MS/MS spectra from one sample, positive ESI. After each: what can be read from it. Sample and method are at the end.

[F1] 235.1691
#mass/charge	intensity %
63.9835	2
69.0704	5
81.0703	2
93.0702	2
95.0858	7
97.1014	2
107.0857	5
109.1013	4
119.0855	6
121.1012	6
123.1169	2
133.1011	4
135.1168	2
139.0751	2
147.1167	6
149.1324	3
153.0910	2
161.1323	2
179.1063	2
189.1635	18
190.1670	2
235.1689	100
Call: Level 3: C15H22O2 | [M+H]+ | 2-[(2R,8S,8aR)-8,8a-dimethyl-2,3,5,6,7,8-hexahydro-1H-naphthalen-2-yl]prop-2-enoic acid or isomer | C=C(C(=O)O)C1CC=C2CCCC(C)C2(C)C1. (Lipids and lipid-like molecules > Prenol lipids). RT = 5.5 min.
Peaks: 81.0703 C6H9+; 93.0702 C7H9+; 95.0858 C7H11+; 107.0857 C8H11+; 109.1013 C8H13+; 119.0855 C9H11+; 179.1063 C11H15O2+ (C4H8 lost); 189.1635 C14H21+ (CH2O2 lost); 235.1689 precursor

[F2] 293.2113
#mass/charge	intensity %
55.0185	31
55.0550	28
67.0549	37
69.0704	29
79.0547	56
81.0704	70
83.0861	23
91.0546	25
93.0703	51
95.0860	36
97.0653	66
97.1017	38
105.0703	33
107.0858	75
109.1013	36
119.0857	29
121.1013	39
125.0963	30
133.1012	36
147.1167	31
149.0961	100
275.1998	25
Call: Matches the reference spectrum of FA 18:3;O2: C18H30O4, ion [M+H-H2O]+. Only the carbons, unsaturation and extra oxygens of the chain are known. Compound class: fatty acid. RT = 5.6 min.
Peaks: 55.0185 C3H3O+; 55.0550 C4H7+; 67.0549 C5H7+; 69.0704 C5H9+; 79.0547 C6H7+; 81.0704 C6H9+; 83.0861 C6H11+; 91.0546 C7H7+; 93.0703 C7H9+; 95.0860 C7H11+; 97.0653 C6H9O+; 97.1017 C7H13+; 105.0703 C8H9+; 107.0858 C8H11+; 109.1013 C8H13+; 119.0857 C9H11+; 125.0963 C8H13O+; 149.0961 C10H13O+; 275.1998 C18H27O2+ (H2O lost)

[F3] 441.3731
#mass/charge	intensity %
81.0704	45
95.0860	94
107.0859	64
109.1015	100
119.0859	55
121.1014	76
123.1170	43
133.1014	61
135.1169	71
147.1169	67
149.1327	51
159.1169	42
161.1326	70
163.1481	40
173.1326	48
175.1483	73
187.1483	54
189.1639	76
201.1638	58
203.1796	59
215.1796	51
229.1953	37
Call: Putatively 22-Hydoxy-2-hopen-1-one (C30H48O2, [M+H]+): CC1(C)C=CC(=O)C2(C)C1CCC1(C)C2CCC2C3(C)CCC(C(C)(C)O)C3CCC21C The spectrum does not separate it from Soyaspongenol C (CC1(C)C=CC2(C)CCC3(C)C(=CCC4C5(C)CCC(O)C(C)(CO)C5CCC43C)C2C1). RT = 5.6 min.
Peaks: 81.0704 C6H9+; 95.0860 C7H11+; 107.0859 C8H11+; 109.1015 C8H13+; 119.0859 C9H11+; 189.1639 C14H21+; 201.1638 C15H21+; 203.1796 C15H23+; 215.1796 C16H23+

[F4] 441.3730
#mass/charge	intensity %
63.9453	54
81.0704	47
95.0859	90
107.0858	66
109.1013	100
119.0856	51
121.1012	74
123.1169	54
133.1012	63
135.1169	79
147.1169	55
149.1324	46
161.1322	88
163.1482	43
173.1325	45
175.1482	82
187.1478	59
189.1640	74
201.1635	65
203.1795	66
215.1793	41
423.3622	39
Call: Putatively Protopanaxatriol (C30H52O4, [M+H-2H2O]+): CC(C)=CCCC(C)(O)C1CCC2(C)C1C(O)CC1C3(C)CCC(O)C(C)(C)C3C(O)CC12C Stereochemistry is not determined. RT = 5.7 min.
Peaks: 81.0704 C6H9+; 95.0859 C7H11+; 107.0858 C8H11+; 109.1013 C8H13+; 119.0856 C9H11+; 189.1640 C14H21+; 201.1635 C15H21+; 203.1795 C15H23+; 215.1793 C16H23+; 423.3622 C30H47O+ (H2O lost)

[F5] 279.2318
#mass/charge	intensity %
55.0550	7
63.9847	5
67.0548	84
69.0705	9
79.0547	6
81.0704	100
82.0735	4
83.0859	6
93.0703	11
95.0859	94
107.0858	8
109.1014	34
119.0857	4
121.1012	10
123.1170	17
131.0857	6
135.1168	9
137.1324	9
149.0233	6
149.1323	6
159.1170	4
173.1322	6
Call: C18H30O2, seen as [M+H]+: FA 18:3. Double-bond position and branching are not determined. RT = 5.7 min.
Peaks: 55.0550 C4H7+; 67.0548 C5H7+; 69.0705 C5H9+; 79.0547 C6H7+; 81.0704 C6H9+; 83.0859 C6H11+; 93.0703 C7H9+; 95.0859 C7H11+; 107.0858 C8H11+; 109.1014 C8H13+; 119.0857 C9H11+; 131.0857 C10H11+; 137.1324 C10H17+

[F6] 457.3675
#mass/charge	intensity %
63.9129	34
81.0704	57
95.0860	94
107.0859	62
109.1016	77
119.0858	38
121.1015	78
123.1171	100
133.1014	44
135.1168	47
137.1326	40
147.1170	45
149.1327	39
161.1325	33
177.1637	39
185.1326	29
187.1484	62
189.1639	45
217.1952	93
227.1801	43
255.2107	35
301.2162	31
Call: [M+H]+ of C30H48O3. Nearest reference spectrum Ursolic acid, C1CC2(C)C(CCC3(C)C2CC=C2C4C(C)C(C)CCC4(C(=O)O)CCC23C)C(C)(C)C1O; the fit is partial, so an isomer is as likely. RT = 5.7 min.
Peaks: 81.0704 C6H9+; 95.0860 C7H11+; 107.0859 C8H11+; 109.1016 C8H13+; 119.0858 C9H11+; 137.1326 C10H17+; 177.1637 C13H21+; 189.1639 C14H21+; 217.1952 C16H25+

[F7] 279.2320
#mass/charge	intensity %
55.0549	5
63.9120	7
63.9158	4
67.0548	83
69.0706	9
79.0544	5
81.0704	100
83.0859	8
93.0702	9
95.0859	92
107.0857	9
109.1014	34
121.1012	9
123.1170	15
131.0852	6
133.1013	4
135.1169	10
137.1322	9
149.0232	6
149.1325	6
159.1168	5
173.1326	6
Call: Lipid FA 18:3 (C18H30O2, [M+H]+), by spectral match. RT = 5.7 min.
Peaks: 55.0549 C4H7+; 67.0548 C5H7+; 69.0706 C5H9+; 79.0544 C6H7+; 81.0704 C6H9+; 83.0859 C6H11+; 93.0702 C7H9+; 95.0859 C7H11+; 107.0857 C8H11+; 109.1014 C8H13+; 131.0852 C10H11+; 137.1322 C10H17+

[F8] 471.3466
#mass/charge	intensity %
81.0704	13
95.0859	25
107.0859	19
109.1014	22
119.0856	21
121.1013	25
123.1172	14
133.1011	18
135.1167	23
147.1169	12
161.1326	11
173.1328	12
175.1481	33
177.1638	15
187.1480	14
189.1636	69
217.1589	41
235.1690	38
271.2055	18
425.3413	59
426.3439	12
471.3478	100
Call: Formula C30H46O4, ion [M+H]+. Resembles enoxolone (CC12CCC(O)C(C)(C)C1CCC1(C)C2C(=O)C=C2C3CC(C)(C(=O)O)CCC3(C)CCC21C) but not peak for peak; possibly an isomer. The isomer CC1(C(=O)O)CCC2(C)CCC3(C)C(=C2C1)CC(=O)C1C2(C)CCC(O)C(C)(C)C2CCC13C fits about as well. (Lipids and lipid-like molecules / Prenol lipids). RT = 5.7 min.
Peaks: 81.0704 C6H9+; 95.0859 C7H11+; 107.0859 C8H11+; 109.1014 C8H13+; 119.0856 C9H11+; 177.1638 C13H21+; 189.1636 C14H21+; 217.1589 C15H21O+; 235.1690 C15H23O2+; 271.2055 C19H27O+; 425.3413 C29H45O2+ (CH2O2 lost); 471.3478 precursor

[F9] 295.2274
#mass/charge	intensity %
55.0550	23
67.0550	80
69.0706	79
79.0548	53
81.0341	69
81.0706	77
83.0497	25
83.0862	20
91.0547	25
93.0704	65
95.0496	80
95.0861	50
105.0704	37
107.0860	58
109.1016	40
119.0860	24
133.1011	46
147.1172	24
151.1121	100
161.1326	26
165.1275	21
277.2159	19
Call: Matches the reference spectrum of FA 18:3;O: C18H30O3, ion [M+H]+. Only the carbons, unsaturation and extra oxygens of the chain are known. RT = 5.9 min.
Peaks: 55.0550 C4H7+; 67.0550 C5H7+; 69.0706 C5H9+; 79.0548 C6H7+; 81.0341 C5H5O+; 81.0706 C6H9+; 83.0497 C5H7O+; 83.0862 C6H11+; 91.0547 C7H7+; 93.0704 C7H9+; 95.0496 C6H7O+; 95.0861 C7H11+; 105.0704 C8H9+; 107.0860 C8H11+; 109.1016 C8H13+; 119.0860 C9H11+; 151.1121 C10H15O+; 165.1275 C11H17O+; 277.2159 C18H29O2+ (H2O lost)

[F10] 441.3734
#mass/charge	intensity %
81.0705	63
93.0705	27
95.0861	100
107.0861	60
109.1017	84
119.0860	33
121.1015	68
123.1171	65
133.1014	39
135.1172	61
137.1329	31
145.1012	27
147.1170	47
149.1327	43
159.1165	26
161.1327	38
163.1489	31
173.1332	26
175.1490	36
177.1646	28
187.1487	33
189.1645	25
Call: Neutral formula C30H48O2 ([M+H]+); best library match 22-Hydoxy-2-hopen-1-one, SMILES C1CC2(C)C(CCC3C4(C)CCC(C(C)(C)O)C4CCC32C)C2(C)C(=O)C=CC(C)(C)C12. Could also be Soyaspongenol C (CC1(C)C=CC2(C)CCC3(C)C(=CCC4C5(C)CCC(O)C(C)(CO)C5CCC43C)C2C1). RT = 5.9 min.
Peaks: 81.0705 C6H9+; 93.0705 C7H9+; 95.0861 C7H11+; 107.0861 C8H11+; 109.1017 C8H13+; 119.0860 C9H11+; 137.1329 C10H17+; 177.1646 C13H21+; 189.1645 C14H21+

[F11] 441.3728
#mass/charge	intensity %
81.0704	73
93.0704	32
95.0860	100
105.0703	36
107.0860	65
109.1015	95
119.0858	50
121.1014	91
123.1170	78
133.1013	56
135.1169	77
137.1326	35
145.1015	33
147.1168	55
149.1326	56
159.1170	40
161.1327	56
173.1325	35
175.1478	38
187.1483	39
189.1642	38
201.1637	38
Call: [M+H]+ of C30H48O2. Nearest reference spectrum 22-Hydoxy-2-hopen-1-one, CC(C)(O)C1CCC2(C)C1CCC1(C)C2CCC2C3(C)C(=O)C=CC(C)(C)C3CCC21C; the fit is partial, so an isomer is as likely. RT = 6.0 min.
Peaks: 81.0704 C6H9+; 93.0704 C7H9+; 95.0860 C7H11+; 105.0703 C8H9+; 107.0860 C8H11+; 109.1015 C8H13+; 119.0858 C9H11+; 137.1326 C10H17+; 189.1642 C14H21+; 201.1637 C15H21+

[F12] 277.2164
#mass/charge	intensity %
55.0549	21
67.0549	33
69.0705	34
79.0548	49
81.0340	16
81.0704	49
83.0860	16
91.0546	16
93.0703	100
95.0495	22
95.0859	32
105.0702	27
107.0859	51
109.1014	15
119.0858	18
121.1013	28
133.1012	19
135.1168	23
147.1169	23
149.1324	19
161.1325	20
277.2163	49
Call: Lipid FA 18:4 (C18H28O2, [M+H]+), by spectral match. The chain is known only by its carbons and double bonds. RT = 6.0 min.
Peaks: 55.0549 C4H7+; 67.0549 C5H7+; 69.0705 C5H9+; 79.0548 C6H7+; 81.0340 C5H5O+; 81.0704 C6H9+; 83.0860 C6H11+; 91.0546 C7H7+; 93.0703 C7H9+; 95.0495 C6H7O+; 95.0859 C7H11+; 105.0702 C8H9+; 107.0859 C8H11+; 109.1014 C8H13+; 119.0858 C9H11+; 277.2163 precursor

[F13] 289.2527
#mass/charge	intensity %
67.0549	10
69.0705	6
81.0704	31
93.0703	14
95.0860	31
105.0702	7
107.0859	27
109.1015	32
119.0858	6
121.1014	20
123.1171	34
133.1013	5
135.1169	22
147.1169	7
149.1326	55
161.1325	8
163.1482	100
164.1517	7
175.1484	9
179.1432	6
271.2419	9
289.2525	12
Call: C20H34O2, [M+H-H2O]+, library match (level 2). SMILES CC(=CCCC(C)C1CCC(C)C12CC=C(C)C(O)C2)CO. RT = 6.4 min.
Peaks: 67.0549 C5H7+; 69.0705 C5H9+; 81.0704 C6H9+; 93.0703 C7H9+; 95.0860 C7H11+; 105.0702 C8H9+; 107.0859 C8H11+; 109.1015 C8H13+; 119.0858 C9H11+; 271.2419 C20H31+ (H2O lost); 289.2525 precursor

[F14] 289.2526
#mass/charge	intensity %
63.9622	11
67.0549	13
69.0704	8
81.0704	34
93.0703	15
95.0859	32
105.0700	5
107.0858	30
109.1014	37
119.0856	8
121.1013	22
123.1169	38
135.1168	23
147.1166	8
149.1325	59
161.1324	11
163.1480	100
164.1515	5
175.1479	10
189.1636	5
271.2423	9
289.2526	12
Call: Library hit: CC(=CCCC(C)C1CCC(C)C12CC=C(C)C(O)C2)CO; C20H34O2; [M+H-H2O]+. RT = 6.4 min.
Peaks: 67.0549 C5H7+; 69.0704 C5H9+; 81.0704 C6H9+; 93.0703 C7H9+; 95.0859 C7H11+; 105.0700 C8H9+; 107.0858 C8H11+; 109.1014 C8H13+; 119.0856 C9H11+; 189.1636 C14H21+; 271.2423 C20H31+ (H2O lost); 289.2526 precursor

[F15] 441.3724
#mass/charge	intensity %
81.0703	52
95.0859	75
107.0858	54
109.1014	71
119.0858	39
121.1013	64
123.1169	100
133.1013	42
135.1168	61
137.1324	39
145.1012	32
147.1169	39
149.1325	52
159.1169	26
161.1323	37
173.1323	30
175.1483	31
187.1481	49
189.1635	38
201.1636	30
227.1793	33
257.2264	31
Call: Level 3: C30H52O4 | [M+H-2H2O]+ | Protopanaxatriol or isomer | CC(C)=CCCC(C)(O)C1CCC2(C)C1C(O)CC1C3(C)CCC(O)C(C)(C)C3C(O)CC12C. Class: Lipids and lipid-like molecules > Prenol lipids. RT = 6.6 min.
Peaks: 81.0703 C6H9+; 95.0859 C7H11+; 107.0858 C8H11+; 109.1014 C8H13+; 119.0858 C9H11+; 137.1324 C10H17+; 189.1635 C14H21+; 201.1636 C15H21+; 257.2264 C19H29+

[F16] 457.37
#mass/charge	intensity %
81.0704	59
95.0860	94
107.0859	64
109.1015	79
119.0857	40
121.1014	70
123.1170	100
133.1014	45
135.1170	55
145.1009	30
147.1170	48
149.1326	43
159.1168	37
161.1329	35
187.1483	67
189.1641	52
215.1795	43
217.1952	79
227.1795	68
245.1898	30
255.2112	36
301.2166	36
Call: [M+H]+ of C30H48O3. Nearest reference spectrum Ursolic acid, C12(C)CCC3(C(=O)O)CCC(C)C(C)C3C1=CCC1C3(C)CCC(O)C(C)(C)C3CCC12C; the fit is partial, so an isomer is as likely. Class: Prenol lipids. RT = 6.6 min.
Peaks: 81.0704 C6H9+; 95.0860 C7H11+; 107.0859 C8H11+; 109.1015 C8H13+; 119.0857 C9H11+; 189.1641 C14H21+; 215.1795 C16H23+; 217.1952 C16H25+

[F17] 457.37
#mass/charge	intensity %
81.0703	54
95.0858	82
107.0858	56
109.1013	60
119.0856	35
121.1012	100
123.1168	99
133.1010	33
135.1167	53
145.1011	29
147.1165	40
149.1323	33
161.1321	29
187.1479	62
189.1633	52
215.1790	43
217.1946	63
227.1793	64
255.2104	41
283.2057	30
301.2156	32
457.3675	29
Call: Formula C30H48O3, ion [M+H]+. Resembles Ursolic acid (C12=CCC3C4(C)CCC(O)C(C)(C)C4CCC3(C)C1(C)CCC1(C(=O)O)CCC(C)C(C)C21) but not peak for peak; possibly an isomer. RT = 6.7 min.
Peaks: 81.0703 C6H9+; 95.0858 C7H11+; 107.0858 C8H11+; 109.1013 C8H13+; 119.0856 C9H11+; 189.1633 C14H21+; 215.1790 C16H23+; 217.1946 C16H25+; 457.3675 precursor

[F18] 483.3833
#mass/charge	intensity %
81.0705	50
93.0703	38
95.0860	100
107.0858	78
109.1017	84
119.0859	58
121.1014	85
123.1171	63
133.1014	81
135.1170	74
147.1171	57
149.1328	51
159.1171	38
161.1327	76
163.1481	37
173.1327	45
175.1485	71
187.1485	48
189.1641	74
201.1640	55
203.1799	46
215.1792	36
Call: [M+H]+ of C32H50O3; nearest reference C=C(C)C1CCC2(COC(C)=O)CCC3(C)C(CCC4C5(C)CCC(=O)C(C)(C)C5CCC43C)C12, or a close isomer. Belongs to Lipids and lipid-like molecules / Prenol lipids. RT = 6.8 min.
Peaks: 81.0705 C6H9+; 93.0703 C7H9+; 95.0860 C7H11+; 107.0858 C8H11+; 109.1017 C8H13+; 119.0859 C9H11+; 189.1641 C14H21+; 201.1640 C15H21+; 203.1799 C15H23+; 215.1792 C16H23+

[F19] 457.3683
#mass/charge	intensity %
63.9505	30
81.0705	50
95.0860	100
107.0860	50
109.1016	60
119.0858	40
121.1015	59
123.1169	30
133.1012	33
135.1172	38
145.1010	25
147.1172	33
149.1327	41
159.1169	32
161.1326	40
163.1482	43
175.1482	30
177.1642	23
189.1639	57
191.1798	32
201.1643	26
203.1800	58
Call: Tentative: Ursolic acid (C30H48O3, [M+H]+), CC1CCC2(C(=O)O)CCC3(C)C(=CCC4C5(C)CCC(O)C(C)(C)C5CCC43C)C2C1C, or a close isomer. Could also be Oleanolic acid (CC1(C)CCC2(C(=O)O)CCC3(C)C(=CCC4C5(C)CCC(O)C(C)(C)C5CCC43C)C2C1). RT = 7.0 min.
Peaks: 81.0705 C6H9+; 95.0860 C7H11+; 107.0860 C8H11+; 109.1016 C8H13+; 119.0858 C9H11+; 177.1642 C13H21+; 189.1639 C14H21+; 191.1798 C14H23+; 201.1643 C15H21+; 203.1800 C15H23+

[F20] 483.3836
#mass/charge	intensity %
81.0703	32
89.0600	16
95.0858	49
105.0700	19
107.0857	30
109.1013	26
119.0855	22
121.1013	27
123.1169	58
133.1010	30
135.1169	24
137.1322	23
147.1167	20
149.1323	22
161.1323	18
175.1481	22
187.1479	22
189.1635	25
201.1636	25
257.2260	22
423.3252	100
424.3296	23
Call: Formula only (level 4): C32H50O3, [M+H]+. RT = 7.2 min.
Peaks: 81.0703 C6H9+; 95.0858 C7H11+; 105.0700 C8H9+; 107.0857 C8H11+; 109.1013 C8H13+; 119.0855 C9H11+; 137.1322 C10H17+; 189.1635 C14H21+; 201.1636 C15H21+; 257.2260 C19H29+; 423.3252 C29H43O2+ (C3H8O lost)

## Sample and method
Source: Euphorbiaceae
Acquired on: Q-Exactive Plus
Preparation in this study: Crude EtOAc extracts of plant material; Q-Exactive Plus, data-dependent MS2, positive ionisation mode.
Study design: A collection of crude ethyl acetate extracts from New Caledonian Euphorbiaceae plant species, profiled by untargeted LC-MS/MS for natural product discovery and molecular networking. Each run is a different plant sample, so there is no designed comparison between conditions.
Material: plant crude extract
Method: Q-Exactive Plus, ddMS2, positive mode
Extract: ethyl acetate
Setting: New Caledonia
Project: New Caledonian Euphorbiaceae part1
